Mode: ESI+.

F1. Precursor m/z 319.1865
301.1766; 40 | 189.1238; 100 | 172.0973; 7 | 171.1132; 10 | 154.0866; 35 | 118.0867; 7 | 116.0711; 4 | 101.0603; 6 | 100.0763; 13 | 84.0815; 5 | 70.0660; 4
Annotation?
Ion C14H27N2O6+, likely [M+H]+ of C14H26N2O6; structure open. (p = 0.98). RT = 547 s.
Peak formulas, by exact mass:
  84.0815 C5H10N+
  100.0763 C5H10NO+
  101.0603 C5H9O2+
  116.0711 C5H10NO2+
  118.0867 C5H12NO2+
  154.0866 C8H12NO2+
  171.1132 C8H15N2O2+
  172.0973 C8H14NO3+
  189.1238 C8H17N2O3+
  301.1766 C14H25N2O5+ (H2O lost)
Structure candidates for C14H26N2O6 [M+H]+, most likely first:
  CC(C)(CO)C(O)C(=O)NCCC(=O)NCCCCC(=O)O (in silico): 11%
  something else: 89%

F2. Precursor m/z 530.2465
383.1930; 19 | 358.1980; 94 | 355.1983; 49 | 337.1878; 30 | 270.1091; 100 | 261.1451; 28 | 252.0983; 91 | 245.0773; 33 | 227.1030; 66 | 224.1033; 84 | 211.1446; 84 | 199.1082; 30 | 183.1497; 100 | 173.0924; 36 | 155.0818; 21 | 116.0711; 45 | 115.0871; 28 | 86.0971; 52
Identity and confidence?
Ion C22H36N5O10+, likely [M+H]+ of C22H35N5O10; structure open. Class: Polypeptides. (p = 0.99). RT = 547 s.
Peak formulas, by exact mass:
  86.0971 C5H12N+
  115.0871 C5H11N2O+
  116.0711 C5H10NO2+
  155.0818 C7H11N2O2+
  173.0924 C7H13N2O3+
  183.1497 C10H19N2O+
  199.1082 C9H15N2O3+
  211.1446 C11H19N2O2+
  224.1033 C10H14N3O3+
  227.1030 C10H15N2O4+
  245.0773 C9H13N2O6+
  252.0983 C11H14N3O4+
  261.1451 C11H21N2O5+
  270.1091 C11H16N3O5+
  358.1980 C16H28N3O6+

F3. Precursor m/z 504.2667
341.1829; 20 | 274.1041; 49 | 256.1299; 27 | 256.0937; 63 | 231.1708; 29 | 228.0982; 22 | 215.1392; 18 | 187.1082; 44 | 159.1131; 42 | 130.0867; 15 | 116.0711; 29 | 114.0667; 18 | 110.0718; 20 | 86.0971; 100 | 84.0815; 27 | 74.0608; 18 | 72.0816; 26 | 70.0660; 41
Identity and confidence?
Ion C21H38N5O9+, likely [M+H]+ of C21H37N5O9; structure open. Class: Polypeptides. (p = 0.97). RT = 547 s.
Peak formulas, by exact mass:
  70.0660 C4H8N+
  72.0816 C4H10N+
  74.0608 C3H8NO+
  84.0815 C5H10N+
  86.0971 C5H12N+
  110.0718 C5H8N3+
  114.0667 C4H8N3O+
  116.0711 C5H10NO2+
  130.0867 C6H12NO2+
  159.1131 C7H15N2O2+
  187.1082 C8H15N2O3+
  215.1392 C10H19N2O3+
  228.0982 C9H14N3O4+
  231.1708 C11H23N2O3+
  256.0937 C10H14N3O5+
  256.1299 C11H18N3O4+
  274.1041 C10H16N3O6+

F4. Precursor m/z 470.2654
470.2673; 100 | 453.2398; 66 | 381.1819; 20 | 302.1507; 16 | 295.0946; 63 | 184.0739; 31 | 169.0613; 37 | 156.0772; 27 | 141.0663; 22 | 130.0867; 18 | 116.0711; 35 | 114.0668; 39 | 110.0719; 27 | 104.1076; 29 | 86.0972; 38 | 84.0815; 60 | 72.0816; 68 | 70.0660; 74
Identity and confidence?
The ion is best explained as C26H36N3O5+. RT = 548 s.
Peak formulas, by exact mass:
  70.0660 C4H8N+
  72.0816 C4H10N+
  84.0815 C5H10N+
  86.0972 C5H12N+
  104.1076 C5H14NO+
  110.0719 C5H8N3+
  114.0668 C4H8N3O+
  116.0711 C5H10NO2+
  130.0867 C6H12NO2+
  141.0663 C6H9N2O2+
  156.0772 C6H10N3O2+
  169.0613 C7H9N2O3+
  184.0739 C9H12O4+•
  302.1507 C16H20N3O3+
  381.1819 C22H25N2O4+ (C4H11NO lost)
  453.2398 C26H33N2O5+ (NH3 lost)
  470.2673 C26H36N3O5+ precursor

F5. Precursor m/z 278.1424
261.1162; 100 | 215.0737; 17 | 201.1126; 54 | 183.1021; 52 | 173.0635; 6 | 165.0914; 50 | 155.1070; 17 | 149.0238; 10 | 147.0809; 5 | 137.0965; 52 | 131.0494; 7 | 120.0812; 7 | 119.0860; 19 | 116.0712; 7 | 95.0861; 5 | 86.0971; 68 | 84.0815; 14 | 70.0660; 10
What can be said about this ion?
Ion formula probably C12H24NO4S+. (p = 0.78). RT = 548 s.
Peak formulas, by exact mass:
  95.0861 C7H11+
  119.0860 C9H11+
  131.0494 C9H7O+
  137.0965 C9H13O+
  147.0809 C10H11O+
  155.1070 C9H15O2+
  165.0914 C10H13O2+
  173.0635 C8H13O2S+
  183.1021 C10H15O3+ (C2H9NOS lost)
  201.1126 C10H17O4+ (C2H7NS lost)
  215.0737 C10H15O3S+ (C2H9NO lost)
  261.1162 C12H21O4S+ (NH3 lost)

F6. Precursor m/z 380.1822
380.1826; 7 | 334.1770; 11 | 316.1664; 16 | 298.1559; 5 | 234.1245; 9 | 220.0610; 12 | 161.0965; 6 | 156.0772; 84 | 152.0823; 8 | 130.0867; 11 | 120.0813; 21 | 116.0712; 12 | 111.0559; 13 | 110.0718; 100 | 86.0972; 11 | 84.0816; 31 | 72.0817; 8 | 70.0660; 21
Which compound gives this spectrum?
Ion C18H26N3O6+, likely [M+H]+ of C18H25N3O6; structure open. Class: Carboxylic acids and derivatives. (p = 0.93). RT = 549 s.
Peak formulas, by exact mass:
  70.0660 C4H8N+
  72.0817 C4H10N+
  84.0816 C5H10N+
  86.0972 C5H12N+
  110.0718 C5H8N3+
  111.0559 C5H7N2O+
  116.0712 C5H10NO2+
  120.0813 C8H10N+
  130.0867 C6H12NO2+
  152.0823 C7H10N3O+
  156.0772 C6H10N3O2+
  161.0965 C11H13O+
  220.0610 C11H10NO4+
  234.1245 C12H16N3O2+
  298.1559 C17H20N3O2+ (CH6O4 lost)
  316.1664 C17H22N3O3+ (CH2O2 + H2O lost)
  334.1770 C17H24N3O4+ (CH2O2 lost)
  380.1826 C18H26N3O6+ precursor

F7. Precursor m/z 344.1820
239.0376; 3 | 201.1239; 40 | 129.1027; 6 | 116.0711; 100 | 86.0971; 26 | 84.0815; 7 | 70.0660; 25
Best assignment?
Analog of Valylproline (CC(C)C(N)C(=O)N1CCCC1C(=O)O); mass difference +129.0426, +C5H7NO3. 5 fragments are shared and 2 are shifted. That gives C15H25N3O6 ([M+H]+). The formula is firmer than the structure. RT = 549 s.
Peak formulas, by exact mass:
  70.0660 C4H8N+
  84.0815 C5H10N+
  86.0971 C5H12N+
  116.0711 C5H10NO2+
  129.1027 C6H13N2O+
  201.1239 C9H17N2O3+

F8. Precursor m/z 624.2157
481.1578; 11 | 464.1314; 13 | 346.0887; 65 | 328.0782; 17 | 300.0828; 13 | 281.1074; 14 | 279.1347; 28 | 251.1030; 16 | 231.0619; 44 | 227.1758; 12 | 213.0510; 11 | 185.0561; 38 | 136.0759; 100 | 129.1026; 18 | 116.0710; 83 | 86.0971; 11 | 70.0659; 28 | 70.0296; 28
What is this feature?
Ion C26H34N5O13+, likely [M+H]+ of C26H33N5O13; structure open. (p = 0.96). RT = 549 s.
Peak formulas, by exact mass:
  70.0296 C3H4NO+
  70.0659 C4H8N+
  86.0971 C5H12N+
  116.0710 C5H10NO2+
  129.1026 C6H13N2O+
  136.0759 C8H10NO+
  185.0561 C7H9N2O4+
  213.0510 C8H9N2O5+
  227.1758 C12H23N2O2+
  231.0619 C8H11N2O6+
  251.1030 C12H15N2O4+
  279.1347 C14H19N2O4+
  281.1074 C20H13N2+
  346.0887 C12H16N3O9+
  464.1314 C20H22N3O10+
  481.1578 C20H25N4O10+

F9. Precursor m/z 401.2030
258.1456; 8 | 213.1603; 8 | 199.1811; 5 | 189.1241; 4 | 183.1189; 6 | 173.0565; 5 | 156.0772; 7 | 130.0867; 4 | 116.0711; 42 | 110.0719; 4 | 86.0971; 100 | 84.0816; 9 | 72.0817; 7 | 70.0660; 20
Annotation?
Ion C17H29N4O7+, likely [M+H]+ of C17H28N4O7; structure open. (p = 0.95). RT = 550 s.
Peak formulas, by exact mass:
  70.0660 C4H8N+
  72.0817 C4H10N+
  84.0816 C5H10N+
  86.0971 C5H12N+
  116.0711 C5H10NO2+
  130.0867 C6H12NO2+
  156.0772 C6H10N3O2+
  173.0565 C6H9N2O4+
  189.1241 C8H17N2O3+
  199.1811 C11H23N2O+
  213.1603 C11H21N2O2+
  258.1456 C11H20N3O4+

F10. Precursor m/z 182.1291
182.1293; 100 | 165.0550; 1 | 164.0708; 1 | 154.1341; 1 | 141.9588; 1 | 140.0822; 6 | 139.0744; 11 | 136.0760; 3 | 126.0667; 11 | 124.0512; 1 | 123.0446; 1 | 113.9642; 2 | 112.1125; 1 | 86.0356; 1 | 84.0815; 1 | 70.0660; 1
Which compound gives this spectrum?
The ion is C9H16N3O+. Possibly formed in the source. (p = 0.96). RT = 551 s.
Peak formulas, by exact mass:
  70.0660 C4H8N+
  84.0815 C5H10N+ (C4H6N2O lost)
  112.1125 C7H14N+ (C2H2N2O lost)
  124.0512 C5H6N3O+ (C4H10 lost)
  126.0667 C5H8N3O+ (C4H8 lost)
  136.0760 C8H10NO+ (CH6N2 lost)
  139.0744 C6H9N3O+•
  140.0822 C6H10N3O+ (C3H6 lost)
  154.1341 C8H16N3+ (CO lost)
  182.1293 C9H16N3O+ precursor

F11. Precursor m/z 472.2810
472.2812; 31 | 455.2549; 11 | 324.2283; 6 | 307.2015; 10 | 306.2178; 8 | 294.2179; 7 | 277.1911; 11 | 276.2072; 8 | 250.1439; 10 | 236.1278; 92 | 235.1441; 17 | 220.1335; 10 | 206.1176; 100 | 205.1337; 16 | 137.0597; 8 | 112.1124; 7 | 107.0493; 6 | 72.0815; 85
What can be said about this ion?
Ion C26H38N3O5+, likely [M+H]+ of C26H37N3O5; structure open. Class: Phenols. (p = 0.94). RT = 552 s.
Peak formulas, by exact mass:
  72.0815 C4H10N+
  107.0493 C7H7O+
  112.1124 C7H14N+
  137.0597 C8H9O2+
  205.1337 C12H17N2O+
  206.1176 C12H16NO2+
  220.1335 C13H18NO2+
  235.1441 C13H19N2O2+
  250.1439 C14H20NO3+
  276.2072 C16H26N3O+
  277.1911 C16H25N2O2+
  294.2179 C16H28N3O2+
  306.2178 C17H28N3O2+
  307.2015 C17H27N2O3+
  324.2283 C17H30N3O3+
  455.2549 C26H35N2O5+ (NH3 lost)
  472.2812 C26H38N3O5+ precursor
Structure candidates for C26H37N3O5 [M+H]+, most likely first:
  COc1cc(CCC(=O)NCCCN(CCCCN)C(=O)CCc2ccc(O)cc2)ccc1O (in silico): 12%
  COc1cc(CCC(=O)N(CCCCN)CCCNC(=O)CCc2ccc(O)cc2)ccc1O (in silico): 5%
  something else: 83%

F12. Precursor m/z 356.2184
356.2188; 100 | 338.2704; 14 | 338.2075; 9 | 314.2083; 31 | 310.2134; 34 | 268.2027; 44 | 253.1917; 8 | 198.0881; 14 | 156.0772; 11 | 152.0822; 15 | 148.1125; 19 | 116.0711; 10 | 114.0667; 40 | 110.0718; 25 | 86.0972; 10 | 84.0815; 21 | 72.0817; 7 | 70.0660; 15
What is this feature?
The ion is C17H30N3O5+. Class: Carboxylic acids and derivatives. (p = 0.99). RT = 552 s.
Peak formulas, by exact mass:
  70.0660 C4H8N+
  72.0817 C4H10N+
  84.0815 C5H10N+
  86.0972 C5H12N+
  110.0718 C5H8N3+
  114.0667 C4H8N3O+
  148.1125 C10H14N+
  152.0822 C7H10N3O+
  156.0772 C6H10N3O2+
  198.0881 C8H12N3O3+
  253.1917 C14H25N2O2+
  268.2027 C14H26N3O2+ (C3H4O3 lost)
  310.2134 C16H28N3O3+ (CH2O2 lost)
  314.2083 C15H28N3O4+ (C2H2O lost)
  338.2075 C17H28N3O4+ (H2O lost)
  356.2188 C17H30N3O5+ precursor

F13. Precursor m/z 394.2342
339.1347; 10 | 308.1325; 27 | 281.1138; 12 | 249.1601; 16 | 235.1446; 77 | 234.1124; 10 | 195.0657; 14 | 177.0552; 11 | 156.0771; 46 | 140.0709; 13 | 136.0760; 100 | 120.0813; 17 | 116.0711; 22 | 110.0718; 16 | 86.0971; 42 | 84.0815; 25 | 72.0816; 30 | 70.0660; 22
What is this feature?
Ion C20H32N3O5+, likely [M+H]+ of C20H31N3O5; structure open. (p = 1.00). RT = 552 s.
Peak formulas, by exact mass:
  70.0660 C4H8N+
  72.0816 C4H10N+
  84.0815 C5H10N+
  86.0971 C5H12N+
  110.0718 C5H8N3+
  116.0711 C5H10NO2+
  120.0813 C8H10N+
  136.0760 C8H10NO+
  140.0709 C7H10NO2+
  156.0771 C6H10N3O2+
  177.0552 C10H9O3+
  195.0657 C10H11O4+
  234.1124 C13H16NO3+
  235.1446 C13H19N2O2+
  249.1601 C14H21N2O2+
  281.1138 C13H17N2O5+

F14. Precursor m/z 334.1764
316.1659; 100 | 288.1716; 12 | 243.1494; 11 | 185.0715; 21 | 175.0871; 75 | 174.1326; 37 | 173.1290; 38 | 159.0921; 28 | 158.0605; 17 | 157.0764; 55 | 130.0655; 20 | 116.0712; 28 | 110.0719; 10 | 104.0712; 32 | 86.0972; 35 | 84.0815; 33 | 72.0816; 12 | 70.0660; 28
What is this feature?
Ion C17H24N3O4+, likely [M+H]+ of C17H23N3O4; structure open. Class: Carboxylic acids and derivatives. (p = 0.92). RT = 552 s.
Peak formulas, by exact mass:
  70.0660 C4H8N+
  72.0816 C4H10N+
  84.0815 C5H10N+
  86.0972 C5H12N+
  104.0712 C4H10NO2+
  110.0719 C5H8N3+
  116.0712 C5H10NO2+
  130.0655 C9H8N+
  157.0764 C10H9N2+
  158.0605 C10H8NO+
  159.0921 C10H11N2+
  173.1290 C8H17N2O2+
  175.0871 C10H11N2O+
  185.0715 C11H9N2O+
  243.1494 C15H19N2O+ (C2H5NO3 lost)
  288.1716 C16H22N3O2+ (CH2O2 lost)
  316.1659 C17H22N3O3+ (H2O lost)
Structure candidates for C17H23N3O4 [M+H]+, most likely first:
  CC(C)CC(NC(=O)C(N)CC1C(=O)Nc2ccccc21)C(=O)O: 9%
  CCC(C)C(NC(=O)C1CC2(O)c3ccccc3NC2N1)C(=O)O (in silico): 6%
  CC(C)CC(NC(=O)C1CC2(O)c3ccccc3NC2N1)C(=O)O (in silico): 3%
  something else: 82%

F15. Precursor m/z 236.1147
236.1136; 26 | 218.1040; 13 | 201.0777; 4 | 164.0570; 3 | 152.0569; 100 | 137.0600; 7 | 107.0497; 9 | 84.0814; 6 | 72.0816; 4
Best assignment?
The ion is C10H14N5O2+. Class: Imidazopyrimidines. (p = 0.99). RT = 553 s.
Peak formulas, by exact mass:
  72.0816 C4H10N+
  84.0814 C5H10N+
  107.0497 C7H7O+
  152.0569 C5H6N5O+ (C5H8O lost)
  218.1040 C10H12N5O+ (H2O lost)
  236.1136 C10H14N5O2+ precursor

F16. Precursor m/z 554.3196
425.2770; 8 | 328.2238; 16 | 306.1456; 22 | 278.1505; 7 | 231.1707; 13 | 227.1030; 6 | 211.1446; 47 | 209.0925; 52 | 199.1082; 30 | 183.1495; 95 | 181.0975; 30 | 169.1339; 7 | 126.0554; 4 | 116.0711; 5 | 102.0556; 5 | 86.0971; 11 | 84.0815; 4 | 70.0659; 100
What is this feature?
Ion C26H44N5O8+, likely [M+H]+ of C26H43N5O8; structure open. Class: Polypeptides. (p = 0.99). RT = 553 s.
Peak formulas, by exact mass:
  70.0659 C4H8N+
  84.0815 C5H10N+
  86.0971 C5H12N+
  102.0556 C4H8NO2+
  116.0711 C5H10NO2+
  169.1339 C9H17N2O+
  181.0975 C9H13N2O2+
  183.1495 C10H19N2O+
  199.1082 C9H15N2O3+
  209.0925 C10H13N2O3+
  211.1446 C11H19N2O2+
  227.1030 C10H15N2O4+
  231.1707 C11H23N2O3+
  278.1505 C14H20N3O3+
  306.1456 C15H20N3O4+
  328.2238 C16H30N3O4+
  425.2770 C21H37N4O5+

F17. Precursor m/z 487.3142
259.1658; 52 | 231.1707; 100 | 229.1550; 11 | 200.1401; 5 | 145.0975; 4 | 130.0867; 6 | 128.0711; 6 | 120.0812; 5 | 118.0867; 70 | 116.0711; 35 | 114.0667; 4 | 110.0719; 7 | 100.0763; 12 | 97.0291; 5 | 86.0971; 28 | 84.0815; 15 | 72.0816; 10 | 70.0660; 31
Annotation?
Ion C23H43N4O7+, likely [M+H]+ of C23H42N4O7; structure open. Class: Carboxylic acids and derivatives. (p = 0.99). RT = 553 s.
Peak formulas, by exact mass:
  70.0660 C4H8N+
  72.0816 C4H10N+
  84.0815 C5H10N+
  86.0971 C5H12N+
  97.0291 C5H5O2+
  100.0763 C5H10NO+
  110.0719 C5H8N3+
  116.0711 C5H10NO2+
  118.0867 C5H12NO2+
  120.0812 C8H10N+
  128.0711 C6H10NO2+
  130.0867 C6H12NO2+
  200.1401 C9H18N3O2+
  229.1550 C11H21N2O3+
  231.1707 C11H23N2O3+
  259.1658 C12H23N2O4+

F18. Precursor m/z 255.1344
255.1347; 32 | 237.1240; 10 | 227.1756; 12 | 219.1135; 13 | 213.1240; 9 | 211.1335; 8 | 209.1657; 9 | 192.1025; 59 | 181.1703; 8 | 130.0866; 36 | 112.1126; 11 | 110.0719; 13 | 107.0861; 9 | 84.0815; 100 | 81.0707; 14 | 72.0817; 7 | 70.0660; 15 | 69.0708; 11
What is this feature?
The ion is C12H19N2O4+. Class: Carboxylic acids and derivatives. Possibly formed in the source. (p = 0.96). RT = 554 s.
Peak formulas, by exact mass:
  69.0708 C5H9+
  70.0660 C4H8N+
  72.0817 C4H10N+
  81.0707 C6H9+
  84.0815 C5H10N+
  107.0861 C8H11+
  112.1126 C7H14N+
  130.0866 C6H12NO2+
  192.1025 C11H14NO2+ (CH5NO2 lost)
  213.1240 C10H17N2O3+ (C2H2O lost)
  219.1135 C12H15N2O2+ (2 H2O lost)
  237.1240 C12H17N2O3+ (H2O lost)
  255.1347 C12H19N2O4+ precursor

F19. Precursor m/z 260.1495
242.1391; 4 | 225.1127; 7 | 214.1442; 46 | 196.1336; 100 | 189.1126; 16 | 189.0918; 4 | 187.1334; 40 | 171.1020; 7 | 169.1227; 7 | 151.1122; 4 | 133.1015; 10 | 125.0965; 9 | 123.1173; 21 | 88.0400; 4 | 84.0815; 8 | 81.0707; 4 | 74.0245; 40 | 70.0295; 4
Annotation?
Ion C12H22NO5+, likely [M+H]+ of C12H21NO5; structure open. (p = 0.96). RT = 554 s.
Peak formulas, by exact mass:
  70.0295 C3H4NO+
  74.0245 C2H4NO2+
  81.0707 C6H9+
  84.0815 C5H10N+
  88.0400 C3H6NO2+
  123.1173 C9H15+
  125.0965 C8H13O+
  133.1015 C10H13+
  151.1122 C10H15O+
  169.1227 C10H17O2+ (C2H5NO3 lost)
  171.1020 C9H15O3+ (C3H7NO2 lost)
  187.1334 C10H19O3+ (C2H3NO2 lost)
  189.0918 C12H13O2+ (H9NO3 lost)
  189.1126 C9H17O4+ (C3H5NO lost)
  196.1336 C11H18NO2+ (CH2O2 + H2O lost)
  214.1442 C11H20NO3+ (CH2O2 lost)
  225.1127 C12H17O4+ (H2O + NH3 lost)
  242.1391 C12H20NO4+ (H2O lost)
Structure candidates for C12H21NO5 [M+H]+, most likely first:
  NC(CC(=O)CCCCCCCC(=O)O)C(=O)O (in silico): 13%
  something else: 87%

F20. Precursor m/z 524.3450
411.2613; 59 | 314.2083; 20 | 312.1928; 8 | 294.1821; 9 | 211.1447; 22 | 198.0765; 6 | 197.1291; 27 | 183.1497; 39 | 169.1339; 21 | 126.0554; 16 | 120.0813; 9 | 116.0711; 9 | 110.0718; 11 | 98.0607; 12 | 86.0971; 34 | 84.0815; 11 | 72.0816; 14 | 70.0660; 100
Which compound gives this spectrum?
Ion C26H46N5O6+, likely [M+H]+ of C26H45N5O6; structure open. Class: Polypeptides. (p = 0.94). RT = 554 s.
Peak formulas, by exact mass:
  70.0660 C4H8N+
  72.0816 C4H10N+
  84.0815 C5H10N+
  86.0971 C5H12N+
  98.0607 C5H8NO+
  110.0718 C5H8N3+
  116.0711 C5H10NO2+
  120.0813 C8H10N+
  126.0554 C6H8NO2+
  169.1339 C9H17N2O+
  183.1497 C10H19N2O+
  197.1291 C10H17N2O2+
  198.0765 C9H12NO4+
  211.1447 C11H19N2O2+
  294.1821 C15H24N3O3+
  312.1928 C15H26N3O4+
  314.2083 C15H28N3O4+
  411.2613 C20H35N4O5+

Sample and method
Species: Mus musculus
Acquired on: Q-Exactive
Study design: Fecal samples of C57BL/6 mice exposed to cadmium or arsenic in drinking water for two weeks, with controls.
Time: 2 weeks exposure
Material: feces
Strain: C57BL/6
Method: nanoLC Q-Exactive positive DDA
Medium: drinking water
Project: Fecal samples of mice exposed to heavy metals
